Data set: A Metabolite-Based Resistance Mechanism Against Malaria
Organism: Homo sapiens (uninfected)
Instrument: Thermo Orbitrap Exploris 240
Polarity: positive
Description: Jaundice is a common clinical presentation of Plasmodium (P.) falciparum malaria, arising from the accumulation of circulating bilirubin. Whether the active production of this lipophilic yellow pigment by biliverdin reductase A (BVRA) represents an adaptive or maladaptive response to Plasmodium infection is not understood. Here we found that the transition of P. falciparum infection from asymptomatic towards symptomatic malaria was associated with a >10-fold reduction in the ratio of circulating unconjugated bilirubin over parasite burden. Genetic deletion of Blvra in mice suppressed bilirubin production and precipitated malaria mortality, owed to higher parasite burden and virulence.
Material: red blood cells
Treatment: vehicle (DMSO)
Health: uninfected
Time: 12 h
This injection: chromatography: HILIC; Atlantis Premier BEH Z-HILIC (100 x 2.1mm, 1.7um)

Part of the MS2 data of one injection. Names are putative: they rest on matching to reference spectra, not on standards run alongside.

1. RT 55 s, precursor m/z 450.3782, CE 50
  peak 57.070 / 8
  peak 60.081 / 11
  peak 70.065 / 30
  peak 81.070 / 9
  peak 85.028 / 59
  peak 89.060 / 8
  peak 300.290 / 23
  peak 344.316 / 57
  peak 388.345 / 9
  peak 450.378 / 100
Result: Best ion formula, uncertain: C24H52NO6+.
Annotated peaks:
  m/z 57.070 C4H9+
  m/z 60.081 C3H10N+
  m/z 70.065 C4H8N+
  m/z 81.070 C6H9+
  m/z 85.028 C4H5O2+
  m/z 300.290 C18H38NO2+
  m/z 344.316 C20H42NO3+
  m/z 450.378 C24H52NO6+ precursor

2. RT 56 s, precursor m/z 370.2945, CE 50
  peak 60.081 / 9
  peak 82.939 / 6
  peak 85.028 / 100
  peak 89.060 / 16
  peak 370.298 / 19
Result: The ion is C21H40NO4+. Likely class: Fatty Acyls.
Annotated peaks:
  m/z 60.081 C3H10N+
  m/z 85.028 C4H5O2+
  m/z 370.298 C21H40NO4+ precursor

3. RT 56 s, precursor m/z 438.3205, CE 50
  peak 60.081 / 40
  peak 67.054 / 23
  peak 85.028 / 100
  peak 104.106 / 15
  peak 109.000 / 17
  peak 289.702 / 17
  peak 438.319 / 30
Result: acylcarnitine; CAR 18:3;O; C25H43NO5; [M+H]+.
Annotated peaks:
  m/z 60.081 C3H10N+
  m/z 67.054 C5H7+
  m/z 85.028 C4H5O2+
  m/z 104.106 C5H14NO+
  m/z 438.319 C25H44NO5+ precursor

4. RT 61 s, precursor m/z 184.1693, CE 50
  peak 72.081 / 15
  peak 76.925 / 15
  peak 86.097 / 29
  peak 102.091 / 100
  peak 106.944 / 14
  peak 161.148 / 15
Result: The ion is C11H22NO+.
Annotated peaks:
  m/z 72.081 C4H10N+
  m/z 86.097 C5H12N+
  m/z 102.091 C5H12NO+

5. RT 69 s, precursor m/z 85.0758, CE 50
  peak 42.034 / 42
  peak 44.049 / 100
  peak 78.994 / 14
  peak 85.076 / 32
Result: The ion is C4H9N2+.
Annotated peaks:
  m/z 42.034 C2H4N+
  m/z 44.049 C2H6N+
  m/z 85.076 C4H9N2+ precursor

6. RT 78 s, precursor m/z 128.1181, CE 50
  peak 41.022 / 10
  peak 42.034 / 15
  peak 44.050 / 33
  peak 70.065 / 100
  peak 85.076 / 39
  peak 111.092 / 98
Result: C6H14N3+; most likely C6H13N3 as [M+H]+. No structure assigned.
Annotated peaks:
  m/z 42.034 C2H4N+
  m/z 44.050 C2H6N+
  m/z 70.065 C4H8N+
  m/z 85.076 C4H9N2+
  m/z 111.092 C6H11N2+

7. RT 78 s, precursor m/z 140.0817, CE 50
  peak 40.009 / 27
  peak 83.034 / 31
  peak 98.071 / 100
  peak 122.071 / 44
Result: C6H10N3O+; most likely C6H9N3O as [M+H]+. No structure assigned.
Structure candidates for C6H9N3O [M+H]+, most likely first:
  4-Amino-5-hydroxymethyl-2-methylpyrimidine, Cc1ncc(CO)c(=N)[nH]1 0.35
  other 0.65
Annotated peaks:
  m/z 98.071 C4H8N3+
  m/z 122.071 C6H8N3+

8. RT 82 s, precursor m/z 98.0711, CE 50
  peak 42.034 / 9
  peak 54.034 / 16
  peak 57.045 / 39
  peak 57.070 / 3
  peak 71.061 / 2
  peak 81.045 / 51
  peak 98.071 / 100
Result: The ion is C4H8N3+.
Annotated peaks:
  m/z 42.034 C2H4N+
  m/z 54.034 C3H4N+
  m/z 57.045 C2H5N2+
  m/z 81.045 C4H5N2+
  m/z 98.071 C4H8N3+ precursor

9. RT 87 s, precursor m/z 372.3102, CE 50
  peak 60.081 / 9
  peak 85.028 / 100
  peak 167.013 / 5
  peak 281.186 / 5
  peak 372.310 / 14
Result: The ion is C21H42NO4+. Likely class: Fatty Acyls.
Annotated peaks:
  m/z 60.081 C3H10N+
  m/z 85.028 C4H5O2+
  m/z 372.310 C21H42NO4+ precursor

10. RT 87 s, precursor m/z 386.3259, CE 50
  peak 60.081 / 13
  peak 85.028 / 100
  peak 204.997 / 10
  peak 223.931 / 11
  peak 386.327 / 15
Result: The ion is C22H44NO4+. Likely class: Fatty Acyls.
Annotated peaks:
  m/z 60.081 C3H10N+
  m/z 85.028 C4H5O2+
  m/z 386.327 C22H44NO4+ precursor

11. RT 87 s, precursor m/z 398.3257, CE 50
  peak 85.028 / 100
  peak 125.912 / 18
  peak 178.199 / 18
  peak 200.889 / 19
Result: The ion is C23H44NO4+. Likely class: Fatty Acyls.
Annotated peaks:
  m/z 85.028 C4H5O2+

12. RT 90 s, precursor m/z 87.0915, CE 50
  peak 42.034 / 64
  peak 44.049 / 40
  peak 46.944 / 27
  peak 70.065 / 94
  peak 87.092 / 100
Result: C4H11N2+; most likely C4H10N2 as [M+H]+. No structure assigned. Likely class: Organonitrogen compounds.
Annotated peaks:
  m/z 42.034 C2H4N+
  m/z 44.049 C2H6N+
  m/z 70.065 C4H8N+
  m/z 87.092 C4H11N2+ precursor

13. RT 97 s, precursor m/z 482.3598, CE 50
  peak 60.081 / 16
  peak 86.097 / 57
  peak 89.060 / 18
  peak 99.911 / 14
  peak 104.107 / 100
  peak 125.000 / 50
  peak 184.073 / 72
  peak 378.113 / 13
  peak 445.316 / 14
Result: C24H52NO6P, seen as [M+H]+: LPC O-16:0. Class: ether lysophosphatidylcholine.
Annotated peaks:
  m/z 60.081 C3H10N+
  m/z 86.097 C5H12N+
  m/z 104.107 C5H14NO+
  m/z 125.000 C2H6O4P+
  m/z 184.073 C5H15NO4P+

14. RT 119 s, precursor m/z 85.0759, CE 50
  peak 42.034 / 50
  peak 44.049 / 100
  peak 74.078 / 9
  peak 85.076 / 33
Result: The ion is C4H9N2+.
Annotated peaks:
  m/z 42.034 C2H4N+
  m/z 44.049 C2H6N+
  m/z 85.076 C4H9N2+ precursor

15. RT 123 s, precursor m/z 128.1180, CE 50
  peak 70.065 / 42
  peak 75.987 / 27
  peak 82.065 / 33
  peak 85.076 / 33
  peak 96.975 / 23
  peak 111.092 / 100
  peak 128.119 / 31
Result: C6H14N3+; most likely C6H13N3 as [M+H]+. No structure assigned.
Structure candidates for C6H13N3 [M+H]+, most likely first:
  2-(2-methyl-4,5-dihydroimidazol-1-yl)ethanamine, CC1=NCCN1CCN 0.11
  (2-methyl-1,4,5,6-tetrahydropyrimidin-6-yl)methanamine, CC1=NCCC(CN)N1 0.06
  2,6-dimethyl-1,4,5,6-tetrahydropyrimidin-4-amine, CC1=NC(N)CC(C)N1 0.04
  other 0.79
Annotated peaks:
  m/z 70.065 C4H8N+
  m/z 82.065 C5H8N+
  m/z 85.076 C4H9N2+
  m/z 111.092 C6H11N2+
  m/z 128.119 C6H14N3+ precursor

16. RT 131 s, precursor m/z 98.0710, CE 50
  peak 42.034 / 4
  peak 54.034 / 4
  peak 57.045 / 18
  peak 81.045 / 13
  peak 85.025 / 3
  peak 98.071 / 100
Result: The ion is C4H8N3+.
Annotated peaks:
  m/z 42.034 C2H4N+
  m/z 54.034 C3H4N+
  m/z 57.045 C2H5N2+
  m/z 81.045 C4H5N2+
  m/z 98.071 C4H8N3+ precursor

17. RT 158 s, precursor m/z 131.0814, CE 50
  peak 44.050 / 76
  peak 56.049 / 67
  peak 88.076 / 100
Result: C5H11N2O2+; most likely C5H10N2O2 as [M+H]+. No structure assigned.
Structure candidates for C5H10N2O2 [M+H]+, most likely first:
  morpholine-4-carboxamide, NC(=O)N1CCOCC1 0.10
  other 0.90
Annotated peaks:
  m/z 44.050 C2H6N+
  m/z 56.049 C3H6N+
  m/z 88.076 C4H10NO+

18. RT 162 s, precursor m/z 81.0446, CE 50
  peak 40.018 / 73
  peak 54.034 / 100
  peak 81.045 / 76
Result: The ion is C4H5N2+.
Annotated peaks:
  m/z 40.018 C2H2N+
  m/z 54.034 C3H4N+
  m/z 81.045 C4H5N2+ precursor

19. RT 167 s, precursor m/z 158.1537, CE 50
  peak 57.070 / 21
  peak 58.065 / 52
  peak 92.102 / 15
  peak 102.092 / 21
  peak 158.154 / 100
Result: C9H20NO+; most likely C9H19NO as [M+H]+. No structure assigned.
Structure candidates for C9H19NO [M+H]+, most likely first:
  2,2,6,6-Tetramethyl-4-piperidinol, CC1(C)CC(O)CC(C)(C)N1 0.15
  other 0.85
Annotated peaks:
  m/z 57.070 C4H9+
  m/z 58.065 C3H8N+
  m/z 102.092 C5H12NO+
  m/z 158.154 C9H20NO+ precursor

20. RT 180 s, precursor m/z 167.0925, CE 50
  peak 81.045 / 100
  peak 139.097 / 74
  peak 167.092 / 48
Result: C7H11N4O+; most likely C7H10N4O as [M+H]+. No structure assigned.
Structure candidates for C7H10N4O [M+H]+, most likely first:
  4-amino-5-formamidomethyl-2-methylpyrimidine, Cc1ncc(CNC=O)c(N)n1 0.49
  other 0.51
Annotated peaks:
  m/z 81.045 C4H5N2+
  m/z 139.097 C6H11N4+
  m/z 167.092 C7H11N4O+ precursor

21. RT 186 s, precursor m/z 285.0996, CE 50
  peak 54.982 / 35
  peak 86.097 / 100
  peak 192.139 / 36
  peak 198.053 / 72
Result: The ion is C14H18KN2O2+. Another ion of the same compound would help confirm this.
Annotated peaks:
  m/z 86.097 C5H12N+

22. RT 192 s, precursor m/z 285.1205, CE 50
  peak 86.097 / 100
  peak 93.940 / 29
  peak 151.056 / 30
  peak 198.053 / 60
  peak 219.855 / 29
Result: The ion is C14H18N2NaO3+. Another ion of the same compound would help confirm this.
Annotated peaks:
  m/z 86.097 C5H12N+
  m/z 198.053 C10H9NNaO2+

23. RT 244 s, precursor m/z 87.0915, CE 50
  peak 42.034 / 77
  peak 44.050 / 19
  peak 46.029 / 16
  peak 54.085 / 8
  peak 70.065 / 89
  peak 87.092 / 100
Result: C4H11N2+; most likely C4H10N2 as [M+H]+. No structure assigned.
Structure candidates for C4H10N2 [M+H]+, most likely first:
  N'-ethylethene-1,2-diamine, CCNC=CN 0.08
  Piperazine, C1CNCCN1 0.08
  N'-ethylethanimidamide, CCN=C(C)N 0.04
  other 0.80
Annotated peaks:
  m/z 42.034 C2H4N+
  m/z 44.050 C2H6N+
  m/z 70.065 C4H8N+
  m/z 87.092 C4H11N2+ precursor

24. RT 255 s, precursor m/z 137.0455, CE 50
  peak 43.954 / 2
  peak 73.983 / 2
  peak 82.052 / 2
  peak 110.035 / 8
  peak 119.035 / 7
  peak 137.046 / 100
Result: C5H5N4O+; most likely C5H4N4O as [M+H]+. No structure assigned.
Structure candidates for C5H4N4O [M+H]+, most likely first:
  Allopurinol, Oc1ncnc2n[nH]cc12 0.43
  Hypoxanthine, Oc1ncnc2nc[nH]c12 0.13
  9-hydroxypurine, On1cnc2cncnc21 0.06
  other 0.38
Annotated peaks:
  m/z 110.035 C4H4N3O+
  m/z 119.035 C5H3N4+
  m/z 137.046 C5H5N4O+ precursor

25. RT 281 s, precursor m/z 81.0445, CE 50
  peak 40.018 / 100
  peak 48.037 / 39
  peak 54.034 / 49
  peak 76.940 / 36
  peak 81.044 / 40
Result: The ion is C4H5N2+.
Annotated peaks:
  m/z 40.018 C2H2N+
  m/z 54.034 C3H4N+
  m/z 81.044 C4H5N2+ precursor

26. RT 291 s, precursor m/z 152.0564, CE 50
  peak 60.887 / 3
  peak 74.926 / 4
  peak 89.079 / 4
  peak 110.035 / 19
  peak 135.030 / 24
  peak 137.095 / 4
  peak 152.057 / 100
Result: The ion is C5H6N5O+.
Annotated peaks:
  m/z 110.035 C4H4N3O+
  m/z 135.030 C5H3N4O+
  m/z 152.057 C5H6N5O+ precursor

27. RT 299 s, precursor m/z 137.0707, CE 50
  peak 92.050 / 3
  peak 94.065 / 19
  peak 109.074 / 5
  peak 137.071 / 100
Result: The ion is C7H9N2O+.
Annotated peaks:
  m/z 92.050 C6H6N+
  m/z 94.065 C6H8N+
  m/z 137.071 C7H9N2O+ precursor

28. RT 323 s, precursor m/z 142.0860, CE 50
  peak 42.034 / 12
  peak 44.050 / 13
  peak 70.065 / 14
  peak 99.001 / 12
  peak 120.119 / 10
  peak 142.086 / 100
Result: The ion is C7H12NO2+.
Annotated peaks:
  m/z 42.034 C2H4N+
  m/z 44.050 C2H6N+
  m/z 70.065 C4H8N+
  m/z 142.086 C7H12NO2+ precursor

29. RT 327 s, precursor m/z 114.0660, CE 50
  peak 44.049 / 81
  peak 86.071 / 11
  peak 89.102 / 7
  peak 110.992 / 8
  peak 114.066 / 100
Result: C4H8N3O+; most likely C4H7N3O as [M+H]+. No structure assigned.
Structure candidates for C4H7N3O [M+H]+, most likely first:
  Creatinine, CN1CC(=O)NC1=N 0.34
  other 0.66
Annotated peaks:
  m/z 44.049 C2H6N+
  m/z 86.071 C3H8N3+
  m/z 114.066 C4H8N3O+ precursor

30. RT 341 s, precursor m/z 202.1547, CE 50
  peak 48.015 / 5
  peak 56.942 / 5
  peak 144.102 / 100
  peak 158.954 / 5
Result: The ion is C9H20N3O2+.
Annotated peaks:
  m/z 144.102 C7H14NO2+

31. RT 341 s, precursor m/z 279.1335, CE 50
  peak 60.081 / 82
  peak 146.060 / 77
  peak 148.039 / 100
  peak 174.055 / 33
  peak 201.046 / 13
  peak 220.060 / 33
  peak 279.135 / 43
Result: Best ion formula, uncertain: C14H19N2O4+.
Annotated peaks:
  m/z 60.081 C3H10N+
  m/z 146.060 C9H8NO+
  m/z 148.039 C8H6NO2+
  m/z 174.055 C10H8NO2+
  m/z 220.060 C11H10NO4+
  m/z 279.135 C14H19N2O4+ precursor

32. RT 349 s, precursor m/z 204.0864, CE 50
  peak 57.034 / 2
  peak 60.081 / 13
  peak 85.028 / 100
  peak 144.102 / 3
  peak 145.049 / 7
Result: The ion is C8H14NO5+.
Annotated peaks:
  m/z 60.081 C3H10N+
  m/z 85.028 C4H5O2+
  m/z 145.049 C6H9O4+

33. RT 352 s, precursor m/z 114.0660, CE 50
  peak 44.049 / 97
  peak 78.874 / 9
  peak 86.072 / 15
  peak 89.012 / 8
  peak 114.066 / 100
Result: C4H8N3O+; most likely C4H7N3O as [M+H]+. No structure assigned.
Structure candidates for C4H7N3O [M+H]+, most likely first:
  Creatinine, CN1CC(=O)NC1=N 0.34
  other 0.66
Annotated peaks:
  m/z 44.049 C2H6N+
  m/z 86.072 C3H8N3+
  m/z 114.066 C4H8N3O+ precursor

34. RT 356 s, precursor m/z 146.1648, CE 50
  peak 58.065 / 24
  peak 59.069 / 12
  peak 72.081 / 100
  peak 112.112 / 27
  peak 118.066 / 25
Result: C7H20N3+; most likely C7H19N3 as [M+H]+. No structure assigned. Likely class: Organonitrogen compounds.
Structure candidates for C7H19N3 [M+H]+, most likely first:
  spermidine, NCCCCNCCCN 0.30
  other 0.70
Annotated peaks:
  m/z 58.065 C3H8N+
  m/z 72.081 C4H10N+

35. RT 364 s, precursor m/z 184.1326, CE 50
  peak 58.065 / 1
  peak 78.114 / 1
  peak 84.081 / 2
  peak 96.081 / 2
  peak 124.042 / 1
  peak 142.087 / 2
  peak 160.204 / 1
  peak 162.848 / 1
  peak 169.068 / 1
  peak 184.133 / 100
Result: The ion is C10H18NO2+.
Annotated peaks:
  m/z 58.065 C3H8N+
  m/z 84.081 C5H10N+
  m/z 96.081 C6H10N+
  m/z 142.087 C7H12NO2+
  m/z 184.133 C10H18NO2+ precursor

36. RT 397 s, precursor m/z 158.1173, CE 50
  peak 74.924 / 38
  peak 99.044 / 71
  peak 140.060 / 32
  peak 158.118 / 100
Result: The ion is C8H16NO2+.
Annotated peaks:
  m/z 99.044 C5H7O2+
  m/z 158.118 C8H16NO2+ precursor

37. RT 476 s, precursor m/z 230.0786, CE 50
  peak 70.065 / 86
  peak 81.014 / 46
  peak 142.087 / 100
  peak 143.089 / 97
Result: The ion is C8H17KNO4+. Another ion of the same compound would help confirm this.
Annotated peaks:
  m/z 70.065 C4H8N+
  m/z 142.087 C7H12NO2+

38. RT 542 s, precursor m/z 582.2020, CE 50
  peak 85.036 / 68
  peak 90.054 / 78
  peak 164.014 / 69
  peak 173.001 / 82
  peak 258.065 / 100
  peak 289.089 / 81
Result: C23H27F3N9O6+ fits the precursor and fragments; [M+H]+ of C23H26F3N9O6. Structure not assigned.
Annotated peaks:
  m/z 90.054 C3H8NO2+
  m/z 173.001 C2H3F2N2O5+
